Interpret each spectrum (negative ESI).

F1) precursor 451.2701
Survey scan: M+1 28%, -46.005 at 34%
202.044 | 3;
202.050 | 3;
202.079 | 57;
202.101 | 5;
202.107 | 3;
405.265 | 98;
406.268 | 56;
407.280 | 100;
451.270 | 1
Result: Ion formula probably C25H39O7-. It comes off at 16.8 min. Collision energy 25.
Peak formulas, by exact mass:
451.270 precursor
407.280 C24H39O5- (CO2 lost)
405.265 C24H37O5- (CH2O2 lost)

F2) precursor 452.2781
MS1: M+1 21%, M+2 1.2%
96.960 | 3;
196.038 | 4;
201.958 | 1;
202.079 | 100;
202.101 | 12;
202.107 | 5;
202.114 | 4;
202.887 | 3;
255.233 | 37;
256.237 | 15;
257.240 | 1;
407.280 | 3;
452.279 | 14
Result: Level 3: LPE 16:0 | C21H44NO7P | [M-H]-. It comes off at 22.0 min. Collision energy 25.
Peak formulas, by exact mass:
452.279 precursor
255.233 C16H31O2-
196.038 C5H11NO5P-

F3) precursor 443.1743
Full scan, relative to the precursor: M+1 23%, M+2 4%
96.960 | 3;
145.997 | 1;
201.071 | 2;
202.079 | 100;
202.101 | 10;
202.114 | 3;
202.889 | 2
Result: Unassigned. It comes off at 19.2 min. Collision energy 25.

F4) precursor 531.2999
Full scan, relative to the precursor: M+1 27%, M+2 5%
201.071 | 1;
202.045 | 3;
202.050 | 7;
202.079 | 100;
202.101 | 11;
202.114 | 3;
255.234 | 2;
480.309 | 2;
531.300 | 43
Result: Unassigned. It comes off at 22.2 min. Collision energy 25.

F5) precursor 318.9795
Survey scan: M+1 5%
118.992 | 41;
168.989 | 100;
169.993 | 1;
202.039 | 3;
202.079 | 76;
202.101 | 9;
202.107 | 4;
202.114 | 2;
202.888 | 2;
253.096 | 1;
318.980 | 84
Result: Unassigned. It comes off at 16.6 min. Collision energy 25.

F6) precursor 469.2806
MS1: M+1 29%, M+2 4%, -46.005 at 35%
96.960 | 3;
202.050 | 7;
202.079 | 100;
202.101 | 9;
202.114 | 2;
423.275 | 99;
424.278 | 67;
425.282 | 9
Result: Ion formula C25H41O8-; adduct and structure open. It comes off at 16.9 min. Collision energy 25.
Peak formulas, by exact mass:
423.275 C24H39O6- (CH2O2 lost)

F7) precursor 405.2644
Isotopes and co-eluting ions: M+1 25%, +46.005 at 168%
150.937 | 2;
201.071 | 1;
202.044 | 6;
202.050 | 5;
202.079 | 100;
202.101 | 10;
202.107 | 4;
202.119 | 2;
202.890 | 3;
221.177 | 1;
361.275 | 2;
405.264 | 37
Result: C24H37O5-; most likely C24H38O5 as [M-H]-. No structure assigned. It comes off at 18.1 min. Collision energy 25.
Candidates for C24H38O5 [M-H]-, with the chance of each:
18% 7-Ketodeoxycholic acid, CC(CCC(=O)O)C1CCC2C3C(=O)CC4CC(O)CCC4(C)C3CC(O)C12C
82% not listed

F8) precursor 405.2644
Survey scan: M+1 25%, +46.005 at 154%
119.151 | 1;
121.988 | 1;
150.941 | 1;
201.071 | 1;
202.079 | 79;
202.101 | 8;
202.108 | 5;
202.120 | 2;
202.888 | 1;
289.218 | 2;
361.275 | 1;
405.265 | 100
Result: C24H37O5-; most likely C24H38O5 as [M-H]-. No structure assigned. It comes off at 16.9 min. Collision energy 25.
Candidates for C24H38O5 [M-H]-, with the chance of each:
18% 7-Ketodeoxycholic acid, CC(CCC(=O)O)C1CCC2C3C(=O)CC4CC(O)CCC4(C)C3CC(O)C12C
82% not listed

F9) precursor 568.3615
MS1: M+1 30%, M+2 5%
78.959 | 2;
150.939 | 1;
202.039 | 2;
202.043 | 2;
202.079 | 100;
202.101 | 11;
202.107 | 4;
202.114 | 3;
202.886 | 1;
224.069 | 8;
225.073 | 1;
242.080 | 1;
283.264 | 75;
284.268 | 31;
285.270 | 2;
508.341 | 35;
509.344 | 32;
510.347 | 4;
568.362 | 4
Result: Level 3: LPC 18:0 | C26H54NO7P | [M+HCOO]-. Branching and the place of the chain on the backbone are not determined. It comes off at 24.7 min. Collision energy 25.
Peak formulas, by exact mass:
568.362 precursor
508.341 C25H51NO7P- (C2H4O2 lost)
283.264 C18H35O2-
224.069 C7H15NO5P-

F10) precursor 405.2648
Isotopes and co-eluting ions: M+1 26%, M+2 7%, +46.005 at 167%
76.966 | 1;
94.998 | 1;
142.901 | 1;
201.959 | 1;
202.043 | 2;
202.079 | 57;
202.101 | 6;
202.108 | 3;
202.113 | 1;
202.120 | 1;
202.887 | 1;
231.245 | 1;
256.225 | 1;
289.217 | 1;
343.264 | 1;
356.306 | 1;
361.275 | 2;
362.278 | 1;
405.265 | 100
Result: C24H37O5-; most likely C24H38O5 as [M-H]-. No structure assigned. It comes off at 18.3 min. Collision energy 25.
Candidates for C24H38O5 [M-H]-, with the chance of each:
18% 7-Ketodeoxycholic acid, CC(CCC(=O)O)C1CCC2C3C(=O)CC4CC(O)CCC4(C)C3CC(O)C12C
82% not listed

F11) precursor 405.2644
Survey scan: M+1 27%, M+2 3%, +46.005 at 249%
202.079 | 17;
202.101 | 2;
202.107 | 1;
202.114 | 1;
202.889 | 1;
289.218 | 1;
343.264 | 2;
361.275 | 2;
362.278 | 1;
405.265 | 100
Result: C24H37O5-; most likely C24H38O5 as [M-H]-. No structure assigned. It comes off at 17.5 min. Collision energy 25.
Peak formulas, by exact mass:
405.265 precursor
361.275 C23H37O3- (CO2 lost)
343.264 C23H35O2- (CH2O3 lost)
Candidates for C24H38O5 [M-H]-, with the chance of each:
18% 7-Ketodeoxycholic acid, CC(CCC(=O)O)C1CCC2C3C(=O)CC4CC(O)CCC4(C)C3CC(O)C12C
82% not listed

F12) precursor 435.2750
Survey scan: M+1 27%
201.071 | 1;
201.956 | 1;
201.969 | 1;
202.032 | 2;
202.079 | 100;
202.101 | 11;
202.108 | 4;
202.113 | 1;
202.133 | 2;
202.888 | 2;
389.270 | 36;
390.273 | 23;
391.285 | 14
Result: Ion formula C25H39O6-; adduct and structure open. Likely class: Steroids and steroid derivatives. It comes off at 20.8 min. Collision energy 25.
Peak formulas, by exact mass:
391.285 C24H39O4- (CO2 lost)
389.270 C24H37O4- (CH2O2 lost)

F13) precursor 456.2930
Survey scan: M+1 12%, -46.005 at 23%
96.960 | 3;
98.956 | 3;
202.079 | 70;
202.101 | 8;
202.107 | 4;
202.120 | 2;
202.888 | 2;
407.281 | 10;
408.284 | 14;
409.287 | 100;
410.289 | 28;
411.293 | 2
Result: No confident match or formula. It comes off at 18.3 min. Collision energy 25.

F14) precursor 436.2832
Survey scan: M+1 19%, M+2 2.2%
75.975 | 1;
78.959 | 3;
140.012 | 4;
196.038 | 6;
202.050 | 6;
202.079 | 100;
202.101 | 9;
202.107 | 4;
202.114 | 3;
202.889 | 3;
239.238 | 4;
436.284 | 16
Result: Formula only (level 4): C21H44NO6P, [M-H]-. It comes off at 22.7 min. Collision energy 25.
Peak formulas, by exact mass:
436.284 precursor
239.238 C16H31O-
196.038 C5H11NO5P-
140.012 C2H7NO4P-

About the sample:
Organism or sample type: Homo sapiens
Acquired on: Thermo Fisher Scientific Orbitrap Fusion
Study design: The study asks whether maternal vitamin D status relates to neuroactive metabolites in breast milk and in the stool of breastfed infants. Three mother-infant dyads with sufficient and three with deficient maternal serum vitamin D were compared by untargeted LC-MS/MS of milk and stool.
Preparation in this study: Milk and stool extracted with ice-cold methanol (stool in methanol:water 1:1, bead-beaten), diluted 1:10; reversed-phase Luna C18 LC, Orbitrap Fusion, positive and negative mode, 120,000 resolution.
Clinical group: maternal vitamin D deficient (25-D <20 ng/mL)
Material: infant stool
Extract: methanol
Run details: sample source: Infant Stool MS Ionization
Study: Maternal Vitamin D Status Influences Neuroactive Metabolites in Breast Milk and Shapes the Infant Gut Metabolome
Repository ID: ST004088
